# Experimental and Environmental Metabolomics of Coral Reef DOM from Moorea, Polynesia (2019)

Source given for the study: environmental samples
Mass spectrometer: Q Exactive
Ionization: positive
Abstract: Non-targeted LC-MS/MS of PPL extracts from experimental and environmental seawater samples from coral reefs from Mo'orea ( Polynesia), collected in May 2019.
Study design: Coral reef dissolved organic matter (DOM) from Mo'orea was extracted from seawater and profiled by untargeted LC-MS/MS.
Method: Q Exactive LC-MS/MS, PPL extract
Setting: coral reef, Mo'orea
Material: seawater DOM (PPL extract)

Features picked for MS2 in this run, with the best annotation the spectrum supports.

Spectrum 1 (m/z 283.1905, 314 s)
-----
• {93.0699, 75} "C7H9+"
• {95.0855, 65} "C7H11+"
• {111.0805, 73} "C7H11O+"
• {121.1012, 126} "C9H13+"
• {145.1012, 104} "C11H13+"
• {147.1169, 76} "C11H15+"
• {149.0962, 99} "C10H13O+"
• {159.1169, 63}
• {163.1118, 64} "C11H15O+"
• {171.1168, 200} "C13H15+"
• {173.0962, 179}
• {177.1638, 74} "C13H21+"
• {187.1481, 110} "C14H19+ (loss of C2H8O4)"
• {189.1274, 421} "C13H17O+ (loss of C3H10O3)"
• {201.1638, 106} "C15H21+ (loss of CH6O4)"
• {205.1587, 305} "C14H21O+ (loss of C2H6O3)"
• {211.1482, 105} "C16H19+ (loss of H8O4)"
• {219.1744, 195} "C15H23O+ (loss of CH2O2 + H2O)"
• {229.1588, 314} "C16H21O+ (loss of 3 H2O)"
• {247.1693, 235} "C16H23O2+ (loss of 2 H2O)"
• {265.1799, 999} "C16H25O3+ (loss of H2O)"
• {283.1905, 940} "C16H27O4+ precursor"
-----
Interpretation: Ion C16H27O4+, likely [M+H]+ of C16H26O4; structure open.

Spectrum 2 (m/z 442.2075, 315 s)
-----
• {99.0441, 704} "C5H7O2+"
• {255.1382, 248}
• {287.1284, 244}
• {297.1484, 257} "C19H21O3+"
• {301.1437, 274} "C18H21O4+"
• {315.1229, 285} "C18H19O5+"
• {315.1596, 361} "C19H23O4+"
• {325.1438, 324} "C20H21O4+"
• {333.1335, 273} "C18H21O6+"
• {343.1168, 297} "C19H19O6+ (loss of C2H13NO3)"
• {343.1544, 762} "C20H23O5+ (loss of CH9NO4)"
• {361.1272, 527}
• {361.1657, 672} "C20H25O6+ (loss of CH7NO3)"
• {371.1494, 487} "C21H23O6+ (loss of H9NO3)"
• {379.1386, 449} "C19H23O8+ (loss of C2H9NO)"
• {379.1760, 353} "C20H27O7+ (loss of CH5NO2)"
• {389.1211, 333}
• {389.1599, 999} "C21H25O7+ (loss of 2 H2O + NH3)"
• {407.1325, 687}
• {407.1709, 875} "C21H27O8+ (loss of H2O + NH3)"
• {425.1308, 306}
• {425.1822, 319}
-----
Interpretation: Ion C21H32NO9+, likely [M+NH4]+ of C21H28O9; structure open.

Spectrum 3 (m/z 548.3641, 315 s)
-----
• {81.0701, 87} "C6H9+"
• {87.0442, 166} "C4H7O2+"
• {89.0598, 999} "C4H9O2+"
• {99.0805, 280} "C6H11O+"
• {103.0754, 62} "C5H11O2+"
• {107.0704, 32}
• {131.0703, 39}
• {133.0860, 741} "C6H13O3+"
• {143.1066, 56} "C8H15O2+"
• {177.1123, 155} "C8H17O4+"
• {187.1327, 45} "C10H19O3+"
• {195.1230, 42} "C8H19O5+"
• {231.1595, 33}
• {239.1490, 44} "C10H23O6+"
• {283.1758, 35}
• {327.2002, 31}
• {531.3378, 196} "C24H51O12+ (loss of NH3)"
-----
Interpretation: Ion C24H54NO12+, likely [M+NH4]+ of C24H50O12; structure open.

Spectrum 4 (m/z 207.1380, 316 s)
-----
• {91.0542, 108} "C7H7+"
• {93.0699, 105} "C7H9+"
• {105.0700, 204} "C8H9+"
• {107.0855, 182} "C8H11+"
• {109.0649, 128} "C7H9O+ (loss of C6H10O)"
• {119.0856, 279} "C9H11+ (loss of C4H8O2)"
• {121.1012, 103} "C9H13+ (loss of C4H6O2)"
• {123.0805, 132} "C8H11O+ (loss of C5H8O)"
• {131.0856, 102} "C10H11+ (loss of C3H8O2)"
• {131.1068, 282} "C7H15O2+ (loss of C6H4)"
• {133.1013, 269} "C10H13+ (loss of C3H6O2)"
• {143.0857, 117} "C11H11+ (loss of C2H8O2)"
• {147.0806, 220} "C10H11O+ (loss of C3H8O)"
• {147.1167, 228} "C11H15+ (loss of C2H4O2)"
• {149.0962, 481} "C10H13O+ (loss of C3H6O)"
• {161.0962, 429} "C11H13O+ (loss of C2H6O)"
• {161.1325, 148} "C12H17+ (loss of CH2O2)"
• {165.0912, 109} "C10H13O2+ (loss of C3H6)"
• {165.1276, 155} "C11H17O+ (loss of C2H2O)"
• {189.0902, 151}
• {189.1270, 338} "C13H17O+ (loss of H2O)"
• {207.1371, 999} "C13H19O2+ precursor"
-----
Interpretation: Ion formula C13H19O2+; adduct and structure open.

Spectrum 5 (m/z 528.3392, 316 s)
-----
• {86.0965, 999} "C5H12N+"
• {101.0710, 70} "C4H9N2O+"
• {128.1071, 38}
• {173.1285, 969} "C8H17N2O2+"
• {199.1805, 512} "C11H23N2O+"
• {201.1234, 861} "C9H17N2O3+"
• {215.1392, 246} "C10H19N2O3+"
• {227.1755, 299} "C12H23N2O2+"
• {269.1860, 72} "C14H25N2O3+"
• {314.2076, 492} "C15H28N3O4+"
• {328.2232, 418} "C16H30N3O4+"
• {399.2967, 31}
• {427.2920, 90} "C21H39N4O5+"
-----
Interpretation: Ion C25H46N5O7+, likely [M+H]+ of C25H45N5O7; structure open. Likely class: Carboxylic acids and derivatives.

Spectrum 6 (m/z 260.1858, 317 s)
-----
• {99.0441, 85} "C5H7O2+"
• {107.0855, 32}
• {119.0855, 37}
• {123.0805, 31}
• {127.0754, 34}
• {137.0962, 220} "C9H13O+"
• {147.1169, 42} "C11H15+"
• {149.0962, 93} "C10H13O+"
• {165.0913, 31}
• {165.1276, 47} "C11H17O+ (loss of C2H9NO3)"
• {183.1018, 33}
• {189.1274, 111} "C13H17O+ (loss of H9NO3)"
• {207.1380, 999} "C13H19O2+ (loss of 2 H2O + NH3)"
• {225.1486, 606} "C13H21O3+ (loss of H2O + NH3)"
-----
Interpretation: Ion C13H26NO4+, likely [M+NH4]+ of C13H22O4; structure open.

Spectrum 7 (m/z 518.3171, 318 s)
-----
• {81.0701, 166} "C6H9+"
• {87.0442, 238} "C4H7O2+"
• {89.0598, 999} "C4H9O2+"
• {99.0805, 313} "C6H11O+"
• {101.0597, 34}
• {103.0390, 514} "C4H7O3+"
• {103.0754, 94} "C5H11O2+"
• {131.0702, 45} "C6H11O3+"
• {133.0860, 737} "C6H13O3+"
• {143.1068, 203} "C8H15O2+"
• {147.0651, 51} "C6H11O4+"
• {147.1015, 62} "C7H15O3+"
• {177.1124, 131} "C8H17O4+"
• {187.1330, 117} "C10H19O3+"
• {191.1279, 33}
• {195.1234, 37}
• {501.2876, 95}
-----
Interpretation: Ion C22H48NO12+, likely [M+NH4]+ of C22H44O12; structure open.

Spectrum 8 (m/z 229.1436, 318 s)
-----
• {79.0545, 77} "C6H7+"
• {81.0701, 343} "C6H9+"
• {85.0649, 183} "C5H9O+"
• {95.0492, 166} "C6H7O+"
• {95.0856, 74} "C7H11+"
• {97.0648, 92} "C6H9O+"
• {99.0804, 167} "C6H11O+"
• {107.0856, 100} "C8H11+"
• {109.0648, 999} "C7H9O+"
• {109.1012, 299} "C8H13+"
• {111.0441, 88} "C6H7O2+"
• {113.0597, 117} "C6H9O2+"
• {115.0754, 592} "C6H11O2+"
• {123.0805, 262} "C8H11O+"
• {123.1167, 92} "C9H15+"
• {135.0804, 119} "C9H11O+ (loss of C3H10O3)"
• {141.0910, 70} "C8H13O2+ (loss of C4H8O2)"
• {145.0860, 509} "C7H13O3+ (loss of C5H8O)"
• {169.0860, 400} "C9H13O3+ (loss of C3H8O)"
• {175.1119, 68} "C12H15O+ (loss of 3 H2O)"
• {193.1223, 100} "C12H17O2+ (loss of 2 H2O)"
• {229.1432, 221} "C12H21O4+ precursor"
-----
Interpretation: Ion formula C12H21O4+; adduct and structure open.

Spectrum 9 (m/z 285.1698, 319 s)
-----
• {83.0493, 174} "C5H7O+"
• {85.0650, 52} "C5H9O+"
• {93.0700, 108} "C7H9+"
• {95.0492, 74} "C6H7O+"
• {95.0856, 144} "C7H11+"
• {97.0649, 373} "C6H9O+"
• {99.0441, 148} "C5H7O2+"
• {107.0856, 74} "C8H11+"
• {109.0649, 142} "C7H9O+"
• {109.1013, 75} "C8H13+"
• {119.0856, 54} "C9H11+"
• {125.0962, 53} "C8H13O+"
• {127.0754, 129} "C7H11O2+"
• {137.0961, 192} "C9H13O+"
• {139.0755, 34}
• {139.1118, 311} "C9H15O+"
• {155.1067, 999} "C9H15O2+"
• {189.1273, 37}
• {207.1382, 38}
• {231.1381, 59} "C15H19O2+ (loss of 3 H2O)"
• {249.1486, 95} "C15H21O3+ (loss of 2 H2O)"
• {267.1595, 90} "C15H23O4+ (loss of H2O)"
-----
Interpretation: Ion C15H25O5+, likely [M+H]+ of C15H24O5; structure open.

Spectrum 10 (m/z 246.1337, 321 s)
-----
• {81.0701, 126} "C6H9+"
• {107.0855, 84} "C8H11+"
• {109.0648, 910} "C7H9O+"
• {111.0440, 66} "C6H7O2+"
• {123.0804, 187} "C8H11O+"
• {123.1167, 74} "C9H15+"
• {127.0753, 39}
• {135.0804, 102} "C9H11O+"
• {141.0910, 57} "C8H13O2+"
• {151.1118, 50} "C10H15O+ (loss of CH5NO4)"
• {153.0910, 76} "C9H13O2+ (loss of C2H7NO3)"
• {165.1275, 47}
• {169.0859, 999} "C9H13O3+ (loss of C2H7NO2)"
• {175.1118, 57}
• {183.1380, 47}
• {187.0965, 46} "C9H15O4+ (loss of C2H5NO)"
• {193.1223, 184}
• {211.1329, 83}
• {229.1073, 128} "C11H17O5+ (loss of NH3)"
• {229.1425, 41}
-----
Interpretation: Ion C11H20NO5+, likely [M+NH4]+ of C11H16O5; structure open.

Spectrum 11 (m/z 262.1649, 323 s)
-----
• {93.0699, 38}
• {95.0855, 48} "C7H11+"
• {107.0856, 517} "C8H11+"
• {121.1012, 508} "C9H13+"
• {123.1169, 35}
• {139.1118, 609} "C9H15O+"
• {149.0962, 170} "C10H13O+"
• {167.1067, 999} "C10H15O2+ (loss of C2H9NO3)"
• {185.1173, 361} "C10H17O3+ (loss of C2H7NO2)"
-----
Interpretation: Ion formula C12H24NO5+; adduct and structure open.

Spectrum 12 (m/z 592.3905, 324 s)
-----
• {81.0700, 64}
• {87.0442, 154} "C4H7O2+"
• {89.0598, 999} "C4H9O2+"
• {99.0805, 260}
• {103.0753, 58}
• {113.0960, 37}
• {131.0703, 38} "C6H11O3+"
• {133.0860, 737} "C6H13O3+"
• {143.1067, 66}
• {177.1122, 176} "C8H17O4+"
• {195.1230, 31}
• {239.1489, 41}
• {283.1747, 47}
• {575.3638, 170} "C26H55O13+ (loss of NH3)"
-----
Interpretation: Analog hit: dodecaethylene glycol | OCCOCCOCCOCCOCCOCCOCCOCCOCCOCCOCCOCCO | [M+NH4]+ | delta +28.0313 | +C2H4. Ion C26H58NO13+, neutral C26H54O13. The formula is firmer than the structure.

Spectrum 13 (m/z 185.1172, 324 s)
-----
• {79.0544, 55} "C6H7+"
• {81.0700, 71} "C6H9+"
• {85.0649, 44} "C5H9O+"
• {91.0542, 32}
• {93.0699, 140} "C7H9+ (loss of C3H8O3)"
• {95.0491, 31}
• {95.0855, 128} "C7H11+ (loss of C3H6O3)"
• {97.0648, 67} "C6H9O+ (loss of C4H8O2)"
• {97.1012, 37}
• {100.9885, 54}
• {105.0700, 39}
• {107.0855, 993} "C8H11+ (loss of C2H6O3)"
• {109.0648, 102} "C7H9O+ (loss of C3H8O2)"
• {121.1012, 999} "C9H13+ (loss of CH2O2 + H2O)"
• {123.1168, 34}
• {125.0597, 48} "C7H9O2+ (loss of C3H8O)"
• {125.0961, 114} "C8H13O+ (loss of C2H4O2)"
• {131.0855, 64} "C10H11+ (loss of 3 H2O)"
• {139.1118, 692} "C9H15O+ (loss of CH2O2)"
• {149.0962, 193} "C10H13O+ (loss of 2 H2O)"
• {167.1067, 302} "C10H15O2+ (loss of H2O)"
• {185.1164, 86} "C10H17O3+ precursor"
-----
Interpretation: Ion formula C10H17O3+; adduct and structure open.

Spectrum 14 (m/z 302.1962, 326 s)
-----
• {85.0649, 97} "C5H9O+"
• {99.0441, 142} "C5H7O2+"
• {107.0855, 69} "C8H11+"
• {121.1012, 105} "C9H13+"
• {123.0805, 123} "C8H11O+"
• {125.0598, 69} "C7H9O2+"
• {141.0910, 94} "C8H13O2+"
• {149.0962, 101} "C10H13O+"
• {163.1118, 94} "C11H15O+"
• {165.0911, 91} "C10H13O2+"
• {167.1067, 259} "C10H15O2+"
• {181.1224, 137} "C11H17O2+"
• {189.1274, 151} "C13H17O+"
• {191.1066, 173} "C12H15O2+"
• {203.1433, 93} "C14H19O+ (loss of CH9NO4)"
• {207.1380, 152} "C13H19O2+ (loss of C2H9NO3)"
• {209.1173, 905} "C12H17O3+ (loss of C3H11NO2)"
• {213.1275, 77} "C15H17O+ (loss of H11NO4)"
• {227.1279, 145} "C12H19O4+ (loss of C3H9NO)"
• {231.1381, 255} "C15H19O2+ (loss of H9NO3)"
• {249.1486, 999} "C15H21O3+ (loss of 2 H2O + NH3)"
• {267.1592, 977} "C15H23O4+ (loss of H2O + NH3)"
-----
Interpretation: Ion formula C15H28NO5+; adduct and structure open.

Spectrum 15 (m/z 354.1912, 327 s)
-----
• {107.0855, 112} "C8H11+"
• {117.0911, 417} "C6H13O2+"
• {173.0963, 143} "C12H13O+"
• {175.1115, 122} "C12H15O+"
• {175.1331, 143} "C9H19O3+"
• {213.1277, 125} "C15H17O+"
• {231.1379, 138} "C15H19O2+"
• {245.1540, 117} "C16H21O2+"
• {255.1383, 211} "C17H19O2+ (loss of CH9NO4)"
• {259.1332, 168} "C16H19O3+ (loss of C2H9NO3)"
• {273.1129, 132} "C16H17O4+ (loss of C2H11NO2)"
• {273.1487, 324} "C17H21O3+ (loss of CH7NO3)"
• {275.1642, 164} "C17H23O3+ (loss of CH5NO3)"
• {283.1331, 156} "C18H19O3+ (loss of H9NO3)"
• {291.1230, 178} "C16H19O5+ (loss of C2H9NO)"
• {291.1593, 214} "C17H23O4+ (loss of CH5NO2)"
• {301.1439, 427} "C18H21O4+ (loss of 2 H2O + NH3)"
• {309.2277, 318}
• {319.1179, 233}
• {319.1544, 658} "C18H23O5+ (loss of H2O + NH3)"
• {337.1282, 329}
• {337.1651, 999} "C18H25O6+ (loss of NH3)"
-----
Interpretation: Ion C18H28NO6+, likely [M+NH4]+ of C18H24O6; structure open.

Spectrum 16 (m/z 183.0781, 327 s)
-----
• {98.9841, 999} "H4O4P+ (loss of C6H12)"
• {127.0153, 347} "C2H8O4P+ (loss of C4H8)"
• {155.0467, 103} "C4H12O4P+ (loss of C2H4)"
-----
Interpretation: [M+H]+ of C6H15O4P: Triethyl phosphate, CCOP(=O)(OCC)OCC.
Structure candidates for C6H15O4P [M+H]+, most likely first: Triethyl phosphate, CCOP(=O)(OCC)OCC (98%) | not listed (2%)

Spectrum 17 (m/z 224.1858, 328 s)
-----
• {83.0857, 53} "C6H11+"
• {89.0598, 999} "C4H9O2+ (piece *CCOCCO)"
• {98.9842, 87}
• {101.0962, 126} "C6H13O+ (piece *CCOCCCC)"
• {103.0754, 41} "C5H11O2+"
• {107.0703, 39}
• {127.0154, 57}
• {131.1067, 53} "C7H15O2+ (piece *COCCOCCCC)"
• {133.0860, 332}
• {145.1223, 147} "C8H17O2+ (piece *CCOCCOCCCC)"
• {151.0966, 390} "C6H15O4+ (piece *OCCOCCOCCO)"
• {155.0469, 51}
• {183.0783, 31}
• {206.1168, 32}
• {207.1593, 409} "C10H23O4+ (loss of NH3)"
-----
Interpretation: [M+NH4]+ of C10H22O4: Triethylene glycol monobutyl ether, CCCCOCCOCCOCCO.
Structure candidates for C10H22O4 [M+NH4]+, most likely first: Triethylene glycol monobutyl ether, CCCCOCCOCCOCCO (96%) | not listed (4%)

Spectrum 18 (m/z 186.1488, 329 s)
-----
• {79.0544, 47} "C6H7+"
• {81.0700, 999} "C6H9+"
• {83.0857, 51} "C6H11+"
• {85.0649, 327} "C5H9O+"
• {86.0965, 70} "C5H12N+"
• {91.0542, 111} "C7H7+ (loss of C3H13NO2)"
• {93.0699, 39}
• {95.0855, 39}
• {105.0700, 48} "C8H9+ (loss of C2H11NO2)"
• {107.0856, 102} "C8H11+ (loss of C2H9NO2)"
• {109.1012, 150} "C8H13+ (loss of C2H7NO2)"
• {123.1168, 332} "C9H15+ (loss of CH5NO2)"
• {133.1012, 332} "C10H13+ (loss of 2 H2O + NH3)"
• {151.1118, 214} "C10H15O+ (loss of H2O + NH3)"
• {169.1224, 159} "C10H17O2+ (loss of NH3)"
• {186.1489, 89} "C10H20NO2+ precursor"
-----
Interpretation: Ion formula C10H20NO2+; adduct and structure open.

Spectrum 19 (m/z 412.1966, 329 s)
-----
• {229.1223, 155} "C15H17O2+"
• {243.1382, 151} "C16H19O2+"
• {267.1385, 170} "C18H19O2+"
• {271.1333, 175} "C17H19O3+"
• {285.1490, 340} "C18H21O3+"
• {289.1437, 160} "C17H21O4+"
• {303.1594, 246} "C18H23O4+"
• {313.1438, 410} "C19H21O4+ (loss of CH9NO4)"
• {317.1385, 188} "C18H21O5+ (loss of C2H9NO3)"
• {331.1174, 178} "C18H19O6+ (loss of C2H11NO2)"
• {331.1544, 599} "C19H23O5+ (loss of CH7NO3)"
• {335.1494, 177} "C18H23O6+ (loss of C2H7NO2)"
• {341.1388, 247} "C20H21O5+ (loss of H9NO3)"
• {349.1280, 233} "C18H21O7+ (loss of C2H9NO)"
• {349.1653, 400} "C19H25O6+ (loss of CH5NO2)"
• {359.1492, 669} "C20H23O6+ (loss of 2 H2O + NH3)"
• {359.1869, 163}
• {377.1210, 227}
• {377.1598, 999} "C20H25O7+ (loss of H2O + NH3)"
• {395.1314, 205}
• {395.1707, 657} "C20H27O8+ (loss of NH3)"
• {412.1999, 148} "C20H30NO8+ precursor"
-----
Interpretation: Ion C20H30NO8+, likely [M+NH4]+ of C20H26O8; structure open.

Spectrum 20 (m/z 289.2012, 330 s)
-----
• {81.0700, 99} "C6H9+"
• {83.0857, 158} "C6H11+"
• {93.0699, 105} "C7H9+"
• {95.0855, 87} "C7H11+"
• {107.0856, 777} "C8H11+"
• {109.1012, 115} "C8H13+"
• {121.1012, 218} "C9H13+"
• {123.1168, 899} "C9H15+"
• {125.0961, 521} "C8H13O+"
• {133.1009, 76} "C10H13+"
• {139.0754, 130} "C8H11O2+"
• {149.0964, 81} "C10H13O+"
• {151.1119, 265} "C10H15O+"
• {153.0911, 999} "C9H13O2+"
• {163.1482, 375} "C12H19+"
• {169.1224, 949} "C10H17O2+"
• {171.1017, 662} "C9H15O3+"
• {191.0816, 111}
• {191.1430, 94} "C13H19O+ (loss of C2H10O4)"
• {213.1485, 340} "C12H21O3+ (loss of C3H8O2)"
• {215.1278, 473} "C11H19O4+ (loss of C4H10O)"
• {253.1802, 223} "C15H25O3+ (loss of 2 H2O)"
-----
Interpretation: Ion C15H29O5+, likely [M+H]+ of C15H28O5; structure open.
